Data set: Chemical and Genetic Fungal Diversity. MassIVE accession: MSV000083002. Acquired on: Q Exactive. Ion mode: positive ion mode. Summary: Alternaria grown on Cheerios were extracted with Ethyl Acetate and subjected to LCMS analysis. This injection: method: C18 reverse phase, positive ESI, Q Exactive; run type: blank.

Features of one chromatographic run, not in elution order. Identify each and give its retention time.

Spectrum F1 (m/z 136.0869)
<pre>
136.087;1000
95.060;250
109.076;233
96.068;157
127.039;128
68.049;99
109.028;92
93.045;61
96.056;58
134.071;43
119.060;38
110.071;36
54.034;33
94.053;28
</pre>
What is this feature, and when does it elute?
The ion is C7H10N3+. Estimated probability 1.00. Elutes at 620 s.
Fragment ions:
54.034 C3H4N+ (loss of C4H6N2)
68.049 C4H6N+ (loss of C3H4N2)
93.045 C5H5N2+ (loss of C2H5N)
94.053 C5H6N2+•
95.060 C5H7N2+ (loss of C2H3N)
96.056 C4H6N3+ (loss of C3H4)
109.076 C6H9N2+ (loss of HCN)
110.071 C5H8N3+ (loss of C2H2)
119.060 C7H7N2+ (loss of NH3)
136.087 C7H10N3+ precursor

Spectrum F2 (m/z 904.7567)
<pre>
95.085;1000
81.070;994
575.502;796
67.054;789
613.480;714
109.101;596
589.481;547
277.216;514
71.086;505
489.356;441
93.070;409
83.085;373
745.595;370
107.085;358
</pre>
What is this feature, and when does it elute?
Best ion formula, uncertain: C55H102NO8+. Elutes at 607 s.
Fragment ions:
67.054 C5H7+
71.086 C5H11+
81.070 C6H9+
83.085 C6H11+
93.070 C7H9+
95.085 C7H11+
107.085 C8H11+
109.101 C8H13+
277.216 C18H29O2+
489.356 C30H49O5+
575.502 C37H67O4+
589.481 C37H65O5+
745.595 C46H81O7+

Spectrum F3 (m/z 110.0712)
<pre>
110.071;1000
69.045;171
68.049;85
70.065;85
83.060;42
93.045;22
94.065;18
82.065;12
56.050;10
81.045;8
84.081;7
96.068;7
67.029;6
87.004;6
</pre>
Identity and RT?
The ion is C5H8N3+. Estimated probability 1.00. Elutes at 610 s.
Fragment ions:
56.050 C3H6N+ (loss of C2H2N2)
68.049 C4H6N+ (loss of CH2N2)
69.045 C3H5N2+ (loss of C2H3N)
70.065 C4H8N+ (loss of CN2)
81.045 C4H5N2+ (loss of CH3N)
83.060 C4H7N2+ (loss of HCN)
93.045 C5H5N2+ (loss of NH3)
110.071 C5H8N3+ precursor

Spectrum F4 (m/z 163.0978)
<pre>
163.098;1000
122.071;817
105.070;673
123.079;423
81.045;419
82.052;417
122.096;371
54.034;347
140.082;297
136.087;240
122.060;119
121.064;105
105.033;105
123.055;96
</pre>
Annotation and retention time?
The ion is C8H11N4+. Estimated probability 1.00. Elutes at 578 s.
Fragment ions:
54.034 C3H4N+
81.045 C4H5N2+ (loss of C4H6N2)
121.064 C6H7N3+•
122.071 C6H8N3+ (loss of C2H3N)
123.079 C6H9N3+•
136.087 C7H10N3+ (loss of HCN)
163.098 C8H11N4+ precursor

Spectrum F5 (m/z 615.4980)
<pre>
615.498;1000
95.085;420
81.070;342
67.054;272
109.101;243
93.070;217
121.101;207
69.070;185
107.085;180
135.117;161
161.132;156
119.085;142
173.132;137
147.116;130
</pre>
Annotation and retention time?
Likely formula C39H66O5 ([M+H]+, ion C39H67O5+). Likely class: Glycerolipids. Estimated probability 0.96. Elutes at 531 s.
Fragment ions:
67.054 C5H7+
69.070 C5H9+
81.070 C6H9+
93.070 C7H9+
95.085 C7H11+
107.085 C8H11+
109.101 C8H13+
119.085 C9H11+
121.101 C9H13+
135.117 C10H15+
147.116 C11H15+
161.132 C12H17+
173.132 C13H17+
615.498 C39H67O5+ precursor

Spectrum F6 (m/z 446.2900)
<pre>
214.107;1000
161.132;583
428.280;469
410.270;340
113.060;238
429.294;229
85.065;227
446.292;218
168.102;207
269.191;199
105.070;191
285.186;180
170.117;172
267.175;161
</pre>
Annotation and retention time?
Likely formula C26H39NO5 ([M+H]+, ion C26H40NO5+). Estimated probability 0.93. Elutes at 512 s.
Fragment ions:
85.065 C5H9O+
105.070 C8H9+
113.060 C6H9O2+
161.132 C12H17+
168.102 C9H14NO2+
170.117 C9H16NO2+
214.107 C10H16NO4+
267.175 C19H23O+
410.270 C26H36NO3+ (loss of 2 H2O)
428.280 C26H38NO4+ (loss of H2O)
446.292 C26H40NO5+ precursor

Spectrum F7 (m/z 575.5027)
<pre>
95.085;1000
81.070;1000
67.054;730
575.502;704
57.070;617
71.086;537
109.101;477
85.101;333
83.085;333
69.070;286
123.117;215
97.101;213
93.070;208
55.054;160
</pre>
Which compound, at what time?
The ion is C37H67O4+. Likely class: Glycerolipids. Estimated probability 1.00. Elutes at 505 s.
Fragment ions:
55.054 C4H7+
57.070 C4H9+
67.054 C5H7+
69.070 C5H9+
71.086 C5H11+
81.070 C6H9+
83.085 C6H11+
85.101 C6H13+
93.070 C7H9+
95.085 C7H11+
97.101 C7H13+
109.101 C8H13+
123.117 C9H15+
575.502 C37H67O4+ precursor

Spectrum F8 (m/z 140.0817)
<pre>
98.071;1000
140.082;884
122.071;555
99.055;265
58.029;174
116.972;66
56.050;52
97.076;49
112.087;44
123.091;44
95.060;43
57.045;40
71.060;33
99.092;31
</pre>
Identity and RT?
The ion is C6H10N3O+. Estimated probability 0.99. Elutes at 610 s.
Fragment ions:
56.050 C3H6N+ (loss of C3H4N2O)
57.045 C2H5N2+ (loss of C4H5NO)
58.029 C2H4NO+ (loss of C4H6N2)
95.060 C5H7N2+ (loss of CH3NO)
97.076 C5H9N2+ (loss of HNCO)
98.071 C4H8N3+ (loss of C2H2O)
99.055 C4H7N2O+ (loss of C2H3N)
112.087 C5H10N3+ (loss of CO)
122.071 C6H8N3+ (loss of H2O)
140.082 C6H10N3O+ precursor

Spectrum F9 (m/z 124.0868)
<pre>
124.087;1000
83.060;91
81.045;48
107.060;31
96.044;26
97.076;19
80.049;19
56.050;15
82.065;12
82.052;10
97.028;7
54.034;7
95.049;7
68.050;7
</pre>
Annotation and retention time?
The ion is C6H10N3+. Likely class: Diazines. Estimated probability 1.00. Elutes at 573 s.
Fragment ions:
54.034 C3H4N+ (loss of C3H6N2)
56.050 C3H6N+ (loss of C3H4N2)
68.050 C4H6N+ (loss of C2H4N2)
80.049 C5H6N+ (loss of CH4N2)
81.045 C4H5N2+ (loss of C2H5N)
82.065 C5H8N+ (loss of CH2N2)
83.060 C4H7N2+ (loss of C2H3N)
97.076 C5H9N2+ (loss of HCN)
107.060 C6H7N2+ (loss of NH3)
124.087 C6H10N3+ precursor

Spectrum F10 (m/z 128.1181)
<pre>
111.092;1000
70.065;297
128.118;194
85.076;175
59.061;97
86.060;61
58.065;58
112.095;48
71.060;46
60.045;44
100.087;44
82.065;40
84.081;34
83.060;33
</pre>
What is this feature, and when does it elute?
The ion is C6H14N3+. Estimated probability 1.00. Elutes at 603 s.
Fragment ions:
58.065 C3H8N+ (loss of C3H6N2)
59.061 C2H7N2+ (loss of C4H7N)
70.065 C4H8N+ (loss of C2H6N2)
71.060 C3H7N2+ (loss of C3H7N)
82.065 C5H8N+ (loss of CH6N2)
85.076 C4H9N2+ (loss of C2H5N)
100.087 C4H10N3+ (loss of C2H4)
111.092 C6H11N2+ (loss of NH3)
128.118 C6H14N3+ precursor
Possible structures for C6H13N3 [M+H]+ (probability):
2-(2-methyl-4,5-dihydroimidazol-1-yl)ethanamine, CC1=NCCN1CCN (0.10)
other (0.90)

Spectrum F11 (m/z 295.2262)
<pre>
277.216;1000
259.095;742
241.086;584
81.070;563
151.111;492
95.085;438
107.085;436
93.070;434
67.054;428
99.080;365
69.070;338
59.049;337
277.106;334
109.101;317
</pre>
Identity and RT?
Likely formula C18H30O3 ([M+H]+, ion C18H31O3+). Estimated probability 0.91. Elutes at 554 s.
Fragment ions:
59.049 C3H7O+
67.054 C5H7+
69.070 C5H9+
81.070 C6H9+
93.070 C7H9+
95.085 C7H11+
99.080 C6H11O+
107.085 C8H11+
109.101 C8H13+
151.111 C10H15O+
277.216 C18H29O2+ (loss of H2O)

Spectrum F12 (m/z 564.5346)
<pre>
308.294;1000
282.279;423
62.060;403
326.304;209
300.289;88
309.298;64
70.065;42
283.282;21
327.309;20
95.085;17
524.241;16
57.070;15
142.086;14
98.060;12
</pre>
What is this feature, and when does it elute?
Likely formula C36H69NO3 ([M+H]+, ion C36H70NO3+). Likely class: Fatty Acyls. Estimated probability 0.92. Elutes at 528 s.
Fragment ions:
62.060 C2H8NO+
70.065 C4H8N+
282.279 C18H36NO+
300.289 C18H38NO2+
308.294 C20H38NO+
326.304 C20H40NO2+
Possible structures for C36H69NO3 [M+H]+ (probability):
N-hexadecanoyl-N-(2-hydroxyethyl)octadec-9-enamide, CCCCCCCCC=CCCCCCCCC(=O)N(CCO)C(=O)CCCCCCCCCCCCCCC (0.19)
CCCCCCCCC=CCCCCCCCC(=O)NCCOC(=O)CCCCCCCCCCCCCCC (in silico) (0.10)
CCCCCCCCC=CCCCCCCCC(=O)OCCNC(=O)CCCCCCCCCCCCCCC (in silico) (0.07)
other (0.64)

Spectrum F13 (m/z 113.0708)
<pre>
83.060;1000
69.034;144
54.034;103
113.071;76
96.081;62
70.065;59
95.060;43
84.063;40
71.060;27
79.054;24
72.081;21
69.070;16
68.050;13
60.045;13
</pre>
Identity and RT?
The ion is C5H9N2O+. Estimated probability 1.00. Elutes at 592 s.
Fragment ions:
54.034 C3H4N+ (loss of C2H5NO)
69.034 C4H5O+ (loss of CH4N2)
70.065 C4H8N+ (loss of HNCO)
83.060 C4H7N2+ (loss of CH2O)
95.060 C5H7N2+ (loss of H2O)
113.071 C5H9N2O+ precursor

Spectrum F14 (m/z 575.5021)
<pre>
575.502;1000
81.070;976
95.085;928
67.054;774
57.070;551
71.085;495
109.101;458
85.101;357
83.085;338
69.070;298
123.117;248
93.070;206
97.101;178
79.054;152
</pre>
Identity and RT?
Likely formula C37H68O5 ([M+H-H2O]+, ion C37H67O4+). Likely class: Glycerolipids. Estimated probability 0.95. Elutes at 531 s.
Fragment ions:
57.070 C4H9+
67.054 C5H7+
69.070 C5H9+
71.085 C5H11+
79.054 C6H7+
81.070 C6H9+
83.085 C6H11+
85.101 C6H13+
93.070 C7H9+
95.085 C7H11+
97.101 C7H13+
109.101 C8H13+
123.117 C9H15+
575.502 C37H67O4+ precursor

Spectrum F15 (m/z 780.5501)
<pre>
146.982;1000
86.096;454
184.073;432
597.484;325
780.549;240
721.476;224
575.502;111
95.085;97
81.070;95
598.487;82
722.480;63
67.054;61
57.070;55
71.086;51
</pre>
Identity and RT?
Likely formula C42H80NO8P ([M+Na]+, ion C42H80NNaO8P+). Likely class: Glycerophospholipids. Estimated probability 0.97. Elutes at 530 s.
Fragment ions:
57.070 C4H9+
67.054 C5H7+
71.086 C5H11+
81.070 C6H9+
86.096 C5H12N+
95.085 C7H11+
146.982 C2H5NaO4P+
721.476 C39H71NaO8P+ (loss of C3H9N)
780.549 C42H80NNaO8P+ precursor

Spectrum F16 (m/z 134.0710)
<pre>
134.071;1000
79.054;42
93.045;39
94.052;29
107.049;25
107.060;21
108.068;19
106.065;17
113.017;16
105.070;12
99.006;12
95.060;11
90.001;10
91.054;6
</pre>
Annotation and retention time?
The ion is C7H8N3+. Estimated probability 1.00. Elutes at 597 s.
Fragment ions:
79.054 C6H7+ (loss of CHN3)
93.045 C5H5N2+ (loss of C2H3N)
94.052 C5H6N2+•
95.060 C5H7N2+ (loss of C2HN)
107.060 C6H7N2+ (loss of HCN)
108.068 C6H8N2+•
134.071 C7H8N3+ precursor

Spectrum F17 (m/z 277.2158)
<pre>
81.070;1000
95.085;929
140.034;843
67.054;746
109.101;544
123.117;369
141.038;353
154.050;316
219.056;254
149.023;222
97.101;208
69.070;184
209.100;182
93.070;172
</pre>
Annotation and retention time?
The ion is C18H29O2+. Likely class: Fatty Acyls. Estimated probability 1.00. Elutes at 591 s.
Fragment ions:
67.054 C5H7+
69.070 C5H9+
81.070 C6H9+
93.070 C7H9+
95.085 C7H11+
97.101 C7H13+
109.101 C8H13+
123.117 C9H15+

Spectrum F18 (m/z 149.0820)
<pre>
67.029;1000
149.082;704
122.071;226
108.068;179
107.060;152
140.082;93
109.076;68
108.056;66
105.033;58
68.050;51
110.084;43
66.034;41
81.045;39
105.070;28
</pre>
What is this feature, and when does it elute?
The ion is C7H9N4+. Estimated probability 1.00. Elutes at 628 s.
Fragment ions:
66.034 C4H4N+ (loss of C3H5N3)
67.029 C3H3N2+ (loss of C4H6N2)
68.050 C4H6N+ (loss of C3H3N3)
107.060 C6H7N2+ (loss of CH2N2)
108.056 C5H6N3+ (loss of C2H3N)
108.068 C6H8N2+•
109.076 C6H9N2+ (loss of CN2)
122.071 C6H8N3+ (loss of HCN)
149.082 C7H9N4+ precursor

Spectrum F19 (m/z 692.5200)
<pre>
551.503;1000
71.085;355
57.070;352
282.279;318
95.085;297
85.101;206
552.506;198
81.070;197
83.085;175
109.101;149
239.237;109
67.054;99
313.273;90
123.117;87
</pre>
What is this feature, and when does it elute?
Fragments are those of a phosphatidylethanolamine. Mass fits PE 32:0, C37H74NO8P, as [M+H]+. Only the total of carbons and double bonds is known. Elutes at 571 s.
Fragment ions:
57.070 C4H9+
67.054 C5H7+
71.085 C5H11+
81.070 C6H9+
83.085 C6H11+
85.101 C6H13+
95.085 C7H11+
109.101 C8H13+
123.117 C9H15+
239.237 C16H31O+
282.279 C18H36NO+
313.273 C19H37O3+
551.503 C35H67O4+

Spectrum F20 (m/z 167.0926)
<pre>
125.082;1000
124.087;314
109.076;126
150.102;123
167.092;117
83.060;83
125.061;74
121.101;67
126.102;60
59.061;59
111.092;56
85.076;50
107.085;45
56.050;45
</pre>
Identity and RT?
Likely formula C7H10N4O ([M+H]+, ion C7H11N4O+). Likely class: Organonitrogen compounds. Estimated probability 0.91. Elutes at 598 s.
Fragment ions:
56.050 C3H6N+
59.061 C2H7N2+
83.060 C4H7N2+ (loss of C3H4N2O)
85.076 C4H9N2+ (loss of C3H2N2O)
109.076 C6H9N2+ (loss of CH2N2O)
111.092 C6H11N2+ (loss of CN2O)
124.087 C6H10N3+ (loss of HNCO)
125.082 C5H9N4+ (loss of C2H2O)
167.092 C7H11N4O+ precursor
Possible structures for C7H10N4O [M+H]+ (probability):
CC(=O)Nc1nc(C)nc(C)n1 (in silico) (0.06)
CC(=O)Nc1nnc(C)c(C)n1 (in silico) (0.05)
N-[6-(methylamino)pyrimidin-4-yl]acetamide, CNc1cc(NC(C)=O)ncn1 (0.04)
other (0.85)

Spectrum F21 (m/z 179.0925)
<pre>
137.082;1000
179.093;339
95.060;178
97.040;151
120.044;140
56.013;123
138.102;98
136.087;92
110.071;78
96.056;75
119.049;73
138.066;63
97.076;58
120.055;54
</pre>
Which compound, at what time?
The ion is C8H11N4O+. Estimated probability 0.97. Elutes at 617 s.
Fragment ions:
56.013 C2H2NO+
95.060 C5H7N2+ (loss of C3H4N2O)
96.056 C4H6N3+ (loss of C4H5NO)
97.040 C4H5N2O+ (loss of C4H6N2)
97.076 C5H9N2+ (loss of C3H2N2O)
110.071 C5H8N3+ (loss of C3H3NO)
120.044 C7H6NO+ (loss of CH5N3)
120.055 C6H6N3+ (loss of C2H5NO)
136.087 C7H10N3+ (loss of HNCO)
137.082 C6H9N4+ (loss of C2H2O)
138.066 C6H8N3O+ (loss of C2H3N)
179.093 C8H11N4O+ precursor

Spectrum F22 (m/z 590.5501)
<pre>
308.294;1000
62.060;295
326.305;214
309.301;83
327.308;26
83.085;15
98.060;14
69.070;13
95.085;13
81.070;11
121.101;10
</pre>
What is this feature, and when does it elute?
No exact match. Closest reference: Cer 36:2;O2 ([M+H-H2O]+ 546.5245), shifted by +44.0262 (+C2H4O). Ion formula C38H72NO3+. The link is tentative. Elutes at 553 s.
Fragment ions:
81.070 C6H9+
83.085 C6H11+
95.085 C7H11+
121.101 C9H13+
308.294 C20H38NO+
326.305 C20H40NO2+

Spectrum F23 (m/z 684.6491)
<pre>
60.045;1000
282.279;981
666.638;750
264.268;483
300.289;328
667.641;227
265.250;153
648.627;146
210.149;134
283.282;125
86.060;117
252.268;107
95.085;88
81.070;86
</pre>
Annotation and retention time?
The ion is C42H86NO5+. Likely class: Sphingolipids. Estimated probability 1.00. Elutes at 572 s.
Fragment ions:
60.045 C2H6NO+
81.070 C6H9+
86.060 C4H8NO+
95.085 C7H11+
210.149 C12H20NO2+
252.268 C17H34N+
264.268 C18H34N+
282.279 C18H36NO+
300.289 C18H38NO2+
648.627 C42H82NO3+ (loss of 2 H2O)
666.638 C42H84NO4+ (loss of H2O)

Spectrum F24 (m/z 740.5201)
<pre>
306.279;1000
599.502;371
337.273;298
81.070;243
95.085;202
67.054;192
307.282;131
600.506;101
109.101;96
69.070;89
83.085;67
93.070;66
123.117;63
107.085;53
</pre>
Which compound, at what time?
Level 3: PE 36:4 | C41H74NO8P | [M+H]+. Elutes at 507 s.
Fragment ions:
67.054 C5H7+
69.070 C5H9+
81.070 C6H9+
83.085 C6H11+
93.070 C7H9+
95.085 C7H11+
107.085 C8H11+
109.101 C8H13+
123.117 C9H15+
306.279 C20H36NO+
337.273 C21H37O3+
599.502 C39H67O4+

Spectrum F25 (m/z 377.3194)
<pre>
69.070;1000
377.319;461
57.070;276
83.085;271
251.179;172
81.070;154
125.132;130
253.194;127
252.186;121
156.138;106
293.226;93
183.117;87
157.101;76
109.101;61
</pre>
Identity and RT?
The ion is C28H41+. Likely class: Steroids and steroid derivatives. Estimated probability 1.00. Elutes at 589 s.
Fragment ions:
57.070 C4H9+
69.070 C5H9+
81.070 C6H9+
83.085 C6H11+
109.101 C8H13+
125.132 C9H17+
157.101 C12H13+
183.117 C14H15+
251.179 C19H23+
253.194 C19H25+
293.226 C22H29+ (loss of C6H12)
377.319 C28H41+ precursor

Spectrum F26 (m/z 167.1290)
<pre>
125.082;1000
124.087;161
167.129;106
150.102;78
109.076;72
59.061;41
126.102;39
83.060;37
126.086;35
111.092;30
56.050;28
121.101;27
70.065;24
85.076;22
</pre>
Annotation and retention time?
The ion is C8H15N4+. Estimated probability 1.00. Elutes at 614 s.
Fragment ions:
59.061 C2H7N2+
109.076 C6H9N2+ (loss of C2H6N2)
124.087 C6H10N3+ (loss of C2H5N)
125.082 C5H9N4+ (loss of C3H6)
150.102 C8H12N3+ (loss of NH3)
167.129 C8H15N4+ precursor
